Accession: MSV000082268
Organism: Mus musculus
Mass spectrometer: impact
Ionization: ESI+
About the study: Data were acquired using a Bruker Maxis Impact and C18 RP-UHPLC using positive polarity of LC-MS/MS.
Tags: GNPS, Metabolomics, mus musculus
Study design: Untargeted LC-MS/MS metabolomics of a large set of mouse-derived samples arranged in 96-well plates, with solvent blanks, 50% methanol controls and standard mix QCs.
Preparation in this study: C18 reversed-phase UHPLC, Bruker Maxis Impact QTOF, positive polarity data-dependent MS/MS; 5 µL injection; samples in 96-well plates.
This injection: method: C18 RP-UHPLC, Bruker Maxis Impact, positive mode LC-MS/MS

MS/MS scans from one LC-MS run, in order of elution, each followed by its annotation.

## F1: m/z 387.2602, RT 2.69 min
70.0667 (15), 72.0827 (27), 84.0817 (23), 86.0971 (36) = C5H12N+, 110.0722 (30), 120.0800 (37), 126.0904 (18) = C7H12NO+, 129.1018 (43), 130.0858 (16) = C6H12NO2+, 136.0749 (53) = C8H10NO+, 143.1186 (100) = C7H15N2O+, 147.1137 (20) = C6H15N2O2+, 158.0922 (15) = C6H12N3O2+, 171.1127 (49) = C8H15N2O2+, 171.1466 (20), 175.1196 (16) = C6H15N4O2+, 201.1240 (35), 244.1658 (35) = C11H22N3O3+
Ion C18H35N4O5+, likely [M+H]+ of C18H34N4O5; structure open. Class: Polypeptides. Estimated probability 0.93.
Possible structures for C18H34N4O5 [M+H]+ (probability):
- 0.04 CC(N)C(=O)NC(C(=O)NC(C(=O)NC(C(=O)O)C(C)C)C(C)C)C(C)C (in silico)
- 0.03 CCC(C)C(NC(=O)CN)C(=O)NC(C(=O)NC(C(=O)O)C(C)C)C(C)C (in silico)
- 0.03 CC(C)CC(NC(=O)CN)C(=O)NC(C(=O)NC(C(=O)O)C(C)C)C(C)C (in silico)
- 0.90 something else

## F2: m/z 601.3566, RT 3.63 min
86.0975 (11), 120.0808 (7), 143.0806 (8) = C6H11N2O2+, 157.1329 (11) = C8H17N2O+, 185.1286 (11) = C9H17N2O2+, 201.1227 (71), 202.1256 (7), 229.1181 (82) = C10H17N2O4+, 230.1210 (11), 231.1703 (14) = C11H23N2O3+, 256.1657 (9) = C12H22N3O3+, 284.1589 (7), 300.1558 (100) = C13H22N3O5+, 301.1581 (16), 357.1755 (6) = C15H25N4O6+, 371.1918 (48) = C16H27N4O6+, 372.1937 (10), 484.2819 (6)
Ion C27H49N6O9+, likely [M+H]+ of C27H48N6O9; structure open. Estimated probability 0.95.

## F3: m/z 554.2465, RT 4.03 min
86.0965 (2) = C5H12N+, 120.0819 (4), 126.0226 (1), 136.0737 (1), 183.1492 (3), 197.1309 (1), 211.1445 (3), 229.1537 (3), 324.2290 (1), 355.2594 (1) = C20H31N6+, 500.2138 (2), 518.2228 (8), 519.2280 (2), 520.2264 (1), 536.2351 (31), 537.2385 (10), 538.2331 (4), 554.2470 (100) = C27H34FN7O3P+ precursor
Formula C27H33FN7O3P ([M+H]+), rings plus double bonds: 15. No structure assigned.

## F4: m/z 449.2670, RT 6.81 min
81.0709 (6), 95.0849 (12) = C7H11+, 109.1024 (10), 111.0786 (4), 113.0002 (83) = CH6O4P+, 119.0854 (6) = C9H11+, 123.1161 (6) = C9H15+, 131.0099 (4), 133.1031 (4), 169.0260 (79) = C4H10O5P+, 170.0326 (4), 187.0352 (12), 245.2229 (4), 263.2382 (11) = C18H31O+, 337.2742 (100) = C21H37O3+, 338.2769 (28), 341.1745 (4), 359.1900 (8)
Ion C22H42O7P+, likely [M+H]+ of C22H41O7P; structure open. Class: Glycerophospholipids. Estimated probability 0.95.
Possible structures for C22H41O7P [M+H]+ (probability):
- 0.44 CCCCCC=CCC=CCCCCCCCC(=O)OCC(O)COP(=O)(O)OC
- 0.05 CCCCCC=CCC=CCCCCCCCC(=O)OC(CO)COP(=O)(O)OC (in silico)
- 0.51 something else
